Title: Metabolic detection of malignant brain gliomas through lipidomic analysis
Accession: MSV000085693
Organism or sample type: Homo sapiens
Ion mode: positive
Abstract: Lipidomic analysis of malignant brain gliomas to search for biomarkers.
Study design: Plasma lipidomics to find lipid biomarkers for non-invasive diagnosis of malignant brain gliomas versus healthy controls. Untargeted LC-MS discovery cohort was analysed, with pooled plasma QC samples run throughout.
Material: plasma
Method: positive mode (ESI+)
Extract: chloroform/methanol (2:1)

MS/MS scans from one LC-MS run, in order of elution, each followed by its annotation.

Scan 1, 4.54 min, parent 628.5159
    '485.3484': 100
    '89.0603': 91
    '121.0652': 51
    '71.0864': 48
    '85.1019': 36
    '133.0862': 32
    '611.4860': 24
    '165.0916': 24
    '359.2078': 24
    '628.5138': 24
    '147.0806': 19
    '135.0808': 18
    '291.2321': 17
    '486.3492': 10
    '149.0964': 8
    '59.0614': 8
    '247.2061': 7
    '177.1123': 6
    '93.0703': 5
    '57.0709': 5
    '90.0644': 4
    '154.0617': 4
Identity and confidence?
C36H70NO7+; most likely C36H66O7 as [M+NH4]+. No structure assigned. Estimated probability 0.99.
Fragment ions: 57.0709 C4H9+ | 71.0864 C5H11+ | 85.1019 C6H13+ | 93.0703 C7H9+ | 121.0652 C8H9O+ | 135.0808 C9H11O+ | 147.0806 C10H11O+ | 149.0964 C10H13O+ | 165.0916 C10H13O2+ | 247.2061 C17H27O+ | 359.2078 C18H31O7+ | 485.3484 C27H49O7+ loss of C9H21N | 628.5138 C36H70NO7+ (precursor)
Ranked candidates for C36H66O7 [M+NH4]+: 0.09 CCCCCCCCCOCCOCCOCCOCCOCCOCCOc1ccc(CCCCCCCCC)cc1 (in silico) | 0.07 CCCCCCCCCCCCCCCCCCc1ccc(OCCOCCOCCOCCOCCOCCO)cc1 | 0.84 not listed

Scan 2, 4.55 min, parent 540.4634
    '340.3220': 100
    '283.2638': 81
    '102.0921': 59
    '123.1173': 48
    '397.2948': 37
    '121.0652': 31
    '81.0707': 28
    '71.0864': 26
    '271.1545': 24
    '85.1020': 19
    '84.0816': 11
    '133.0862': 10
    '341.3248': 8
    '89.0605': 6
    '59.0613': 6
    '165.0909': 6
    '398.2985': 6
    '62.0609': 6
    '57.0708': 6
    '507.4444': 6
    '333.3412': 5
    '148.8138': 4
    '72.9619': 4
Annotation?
The ion is C32H62NO5+. Estimated probability 0.93.
Fragment ions: 57.0708 C4H9+ | 71.0864 C5H11+ | 81.0707 C6H9+ | 85.1020 C6H13+ | 121.0652 C8H9O+ | 123.1173 C9H15+ | 283.2638 C18H35O2+ | 340.3220 C21H42NO2+

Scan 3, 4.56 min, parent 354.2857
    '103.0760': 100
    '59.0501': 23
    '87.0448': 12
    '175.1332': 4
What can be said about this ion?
C17H40NO6+; most likely C17H36O6 as [M+NH4]+. No structure assigned. Class: Organooxygen compounds. Estimated probability 0.95.
Fragment ions: 59.0501 C3H7O+ | 87.0448 C4H7O2+ | 103.0760 C5H11O2+ | 175.1332 C9H19O3+ loss of C8H21NO3
Ranked candidates for C17H36O6 [M+NH4]+: 0.42 CCCCOCCOCCOCOCCOCCOCCCC | 0.58 not listed

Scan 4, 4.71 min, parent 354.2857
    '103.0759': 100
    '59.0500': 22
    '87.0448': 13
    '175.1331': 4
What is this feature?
C17H40NO6+; most likely C17H36O6 as [M+NH4]+. No structure assigned. Class: Organooxygen compounds. Estimated probability 0.95.
Fragment ions: 59.0500 C3H7O+ | 87.0448 C4H7O2+ | 103.0759 C5H11O2+ | 175.1331 C9H19O3+ loss of C8H21NO3
Ranked candidates for C17H36O6 [M+NH4]+: 0.42 CCCCOCCOCCOCOCCOCCOCCCC | 0.58 not listed

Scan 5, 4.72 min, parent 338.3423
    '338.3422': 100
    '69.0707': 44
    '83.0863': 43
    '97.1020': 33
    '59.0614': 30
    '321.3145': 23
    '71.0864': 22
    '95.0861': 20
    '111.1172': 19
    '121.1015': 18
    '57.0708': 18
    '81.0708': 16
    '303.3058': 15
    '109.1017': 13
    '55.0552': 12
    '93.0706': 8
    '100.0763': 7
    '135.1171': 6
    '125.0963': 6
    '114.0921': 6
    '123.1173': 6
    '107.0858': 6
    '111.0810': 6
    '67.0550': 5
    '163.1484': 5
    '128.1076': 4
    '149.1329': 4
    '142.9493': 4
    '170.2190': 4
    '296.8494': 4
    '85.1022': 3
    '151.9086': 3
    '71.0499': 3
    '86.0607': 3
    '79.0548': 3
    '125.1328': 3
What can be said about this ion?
C22H44NO+; most likely C22H43NO as [M+H]+. No structure assigned. Estimated probability 0.78.
Fragment ions: 55.0552 C4H7+ | 57.0708 C4H9+ | 67.0550 C5H7+ | 69.0707 C5H9+ | 71.0499 C4H7O+ | 71.0864 C5H11+ | 79.0548 C6H7+ | 81.0708 C6H9+ | 83.0863 C6H11+ | 85.1022 C6H13+ | 86.0607 C4H8NO+ | 93.0706 C7H9+ | 95.0861 C7H11+ | 97.1020 C7H13+ | 100.0763 C5H10NO+ | 107.0858 C8H11+ | 109.1017 C8H13+ | 111.0810 C7H11O+ | 111.1172 C8H15+ | 114.0921 C6H12NO+ | 121.1015 C9H13+ | 123.1173 C9H15+ | 125.0963 C8H13O+ | 125.1328 C9H17+ | 128.1076 C7H14NO+ | 135.1171 C10H15+ | 149.1329 C11H17+ loss of C11H27NO | 163.1484 C12H19+ loss of C10H25NO | 303.3058 C22H39+ loss of H2O + NH3 | 338.3422 C22H44NO+ (precursor)
